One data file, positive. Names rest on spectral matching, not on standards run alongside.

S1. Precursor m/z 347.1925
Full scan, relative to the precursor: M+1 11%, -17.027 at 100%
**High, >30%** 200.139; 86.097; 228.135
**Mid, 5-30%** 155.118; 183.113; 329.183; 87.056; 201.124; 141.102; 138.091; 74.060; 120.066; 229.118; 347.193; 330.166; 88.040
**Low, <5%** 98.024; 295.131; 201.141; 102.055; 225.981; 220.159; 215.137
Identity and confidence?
C14H27N4O6+; most likely C14H26N4O6 as [M+H]+. No structure assigned. Likely class: Polypeptides. Retention 3.2 min. CE 30.
Structure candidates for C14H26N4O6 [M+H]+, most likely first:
Asn-Ile-Thr, CCC(C)C(NC(=O)C(N)CC(N)=O)C(=O)NC(C(=O)O)C(C)O: 8%
Asn-Leu-Thr, CC(C)CC(NC(=O)C(N)CC(N)=O)C(=O)NC(C(=O)O)C(C)O: 4%
none of these: 88%
Peaks:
347.193 = C14H27N4O6+ (precursor)
330.166 = C14H24N3O6+
329.183 = C14H25N4O5+
229.118 = C10H17N2O4+
228.135 = C10H18N3O3+
201.124 = C9H17N2O3+
200.139 = C9H18N3O2+
183.113 = C9H15N2O2+
155.118 = C8H15N2O+
141.102 = C7H13N2O+
138.091 = C8H12NO+
120.066 = C4H10NO3+
102.055 = C4H8NO2+
98.024 = C4H4NO2+
88.040 = C3H6NO2+
87.056 = C3H7N2O+
86.097 = C5H12N+
74.060 = C3H8NO+

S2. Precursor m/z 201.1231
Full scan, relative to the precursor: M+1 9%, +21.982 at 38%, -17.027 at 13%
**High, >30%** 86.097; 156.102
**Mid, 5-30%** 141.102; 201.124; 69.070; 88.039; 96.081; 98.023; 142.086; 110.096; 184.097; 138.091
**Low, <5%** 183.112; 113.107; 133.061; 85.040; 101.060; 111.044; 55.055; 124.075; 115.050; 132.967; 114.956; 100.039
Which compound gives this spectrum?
Ion formula probably C9H17N2O3+. Retention 3.3 min. CE 30.
Peaks:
201.124 = C9H17N2O3+ (precursor)
184.097 = C9H14NO3+
156.102 = C8H14NO2+
142.086 = C7H12NO2+
141.102 = C7H13N2O+
138.091 = C8H12NO+
110.096 = C7H12N+
98.023 = C4H4NO2+
96.081 = C6H10N+
88.039 = C3H6NO2+
86.097 = C5H12N+
69.070 = C5H9+

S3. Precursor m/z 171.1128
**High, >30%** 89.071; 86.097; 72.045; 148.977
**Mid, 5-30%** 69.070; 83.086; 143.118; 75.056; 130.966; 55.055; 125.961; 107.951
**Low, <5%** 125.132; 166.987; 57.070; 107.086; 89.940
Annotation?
Composition C8H15N2O2+; not identified further. Retention 3.2 min. CE 30.
Structure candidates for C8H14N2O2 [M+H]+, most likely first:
2-methyl-5-propan-2-yl-2,5-dihydropyrazine-3,6-diol, CC1N=C(O)C(C(C)C)N=C1O: 12%
3-(2-methylpropyl)piperazine-2,5-dione, CC(C)CC1NC(=O)CNC1=O: 4%
none of these: 84%
Peaks:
143.118 = C7H15N2O+
89.071 = C3H9N2O+
86.097 = C5H12N+
83.086 = C6H11+
75.056 = C2H7N2O+
72.045 = C3H6NO+
69.070 = C5H9+
55.055 = C4H7+

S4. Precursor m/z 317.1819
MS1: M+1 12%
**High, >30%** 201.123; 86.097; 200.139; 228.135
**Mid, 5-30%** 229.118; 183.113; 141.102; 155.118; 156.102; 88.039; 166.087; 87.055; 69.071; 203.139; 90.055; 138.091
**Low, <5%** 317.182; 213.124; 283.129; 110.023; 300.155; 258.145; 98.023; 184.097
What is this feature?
C13H25N4O5+; most likely C13H24N4O5 as [M+H]+. No structure assigned. Retention 3.5 min. CE 30.
Peaks:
317.182 = C13H25N4O5+ (precursor)
229.118 = C10H17N2O4+
228.135 = C10H18N3O3+
213.124 = C10H17N2O3+
203.139 = C9H19N2O3+
201.123 = C9H17N2O3+
200.139 = C9H18N3O2+
183.113 = C9H15N2O2+
166.087 = C9H12NO2+
156.102 = C8H14NO2+
155.118 = C8H15N2O+
141.102 = C7H13N2O+
138.091 = C8H12NO+
90.055 = C3H8NO2+
88.039 = C3H6NO2+
87.055 = C3H7N2O+
86.097 = C5H12N+
69.071 = C5H9+

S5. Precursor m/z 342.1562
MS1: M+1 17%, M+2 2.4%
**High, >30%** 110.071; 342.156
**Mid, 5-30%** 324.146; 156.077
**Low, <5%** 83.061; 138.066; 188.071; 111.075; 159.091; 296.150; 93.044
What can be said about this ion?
C17H19N5O3, seen as [M+H]+. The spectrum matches His Trp from METLIN, NC(Cc1c[nH]cn1)C(=O)NC(Cc1c[nH]c2ccccc12)C(=O)O (MSI level 2). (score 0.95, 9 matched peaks). Retention 3.6 min. CE 30.
Peaks:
342.156 = C17H20N5O3+ (precursor)
324.146 = C17H18N5O2+
296.150 = C16H18N5O+
188.071 = C11H10NO2+ (piece *C(Cc1c[nH]c2ccccc12)C(=O)O)
159.091 = C10H11N2+ tryptophan immonium
156.077 = C6H10N3O2+
138.066 = C6H8N3O+ (piece *C(=O)C(N)Cc1c[nH]cn1)
110.071 = C5H8N3+ histidine immonium
83.061 = C4H7N2+ (piece *Cc1c[nH]cn1)

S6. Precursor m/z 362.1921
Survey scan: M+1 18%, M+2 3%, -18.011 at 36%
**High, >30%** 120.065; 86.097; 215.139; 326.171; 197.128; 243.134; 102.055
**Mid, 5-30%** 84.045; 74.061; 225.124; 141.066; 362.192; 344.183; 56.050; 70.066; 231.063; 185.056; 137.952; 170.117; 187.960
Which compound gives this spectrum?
C15H28N3O7+; most likely C15H27N3O7 as [M+H]+. No structure assigned. Likely class: Polypeptides. Retention 3.3 min. CE 30.
Structure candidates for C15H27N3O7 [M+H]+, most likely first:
Ile-Glu-Thr, CCC(C)C(N)C(=O)NC(CCC(=O)O)C(=O)NC(C(=O)O)C(C)O: 19%
Leu-Glu-Thr, CC(C)CC(N)C(=O)NC(CCC(=O)O)C(=O)NC(C(=O)O)C(C)O: 5%
none of these: 76%
Peaks:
362.192 = C15H28N3O7+ (precursor)
326.171 = C15H24N3O5+
243.134 = C11H19N2O4+
225.124 = C11H17N2O3+
215.139 = C10H19N2O3+
197.128 = C10H17N2O2+
185.056 = C7H9N2O4+
170.117 = C9H16NO2+
141.066 = C6H9N2O2+
120.065 = C4H10NO3+
102.055 = C4H8NO2+
86.097 = C5H12N+
84.045 = C4H6NO+
74.061 = C3H8NO+
70.066 = C4H8N+
56.050 = C3H6N+

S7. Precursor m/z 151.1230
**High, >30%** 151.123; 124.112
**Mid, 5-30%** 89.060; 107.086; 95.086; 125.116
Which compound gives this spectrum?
Composition C9H15N2+; not identified further. Retention 3.3 min. CE 30.
Peaks:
151.123 = C9H15N2+ (precursor)
124.112 = C8H14N+
107.086 = C8H11+
95.086 = C7H11+

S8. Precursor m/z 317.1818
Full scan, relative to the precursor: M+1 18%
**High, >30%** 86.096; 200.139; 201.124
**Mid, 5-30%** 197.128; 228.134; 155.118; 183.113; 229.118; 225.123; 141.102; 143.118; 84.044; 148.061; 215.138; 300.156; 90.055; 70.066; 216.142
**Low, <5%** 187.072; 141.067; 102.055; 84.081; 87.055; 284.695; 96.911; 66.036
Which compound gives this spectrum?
C13H25N4O5+; most likely C13H24N4O5 as [M+H]+. No structure assigned. Retention 3.2 min. CE 30.
Peaks:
300.156 = C13H22N3O5+
229.118 = C10H17N2O4+
228.134 = C10H18N3O3+
225.123 = C11H17N2O3+
215.138 = C10H19N2O3+
201.124 = C9H17N2O3+
200.139 = C9H18N3O2+
197.128 = C10H17N2O2+
187.072 = C7H11N2O4+
183.113 = C9H15N2O2+
155.118 = C8H15N2O+
148.061 = C5H10NO4+
143.118 = C7H15N2O+
141.102 = C7H13N2O+
141.067 = C6H9N2O2+
90.055 = C3H8NO2+
86.096 = C5H12N+
84.044 = C4H6NO+
70.066 = C4H8N+

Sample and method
MS platform: Thermo Scientific Q Exactive Plus
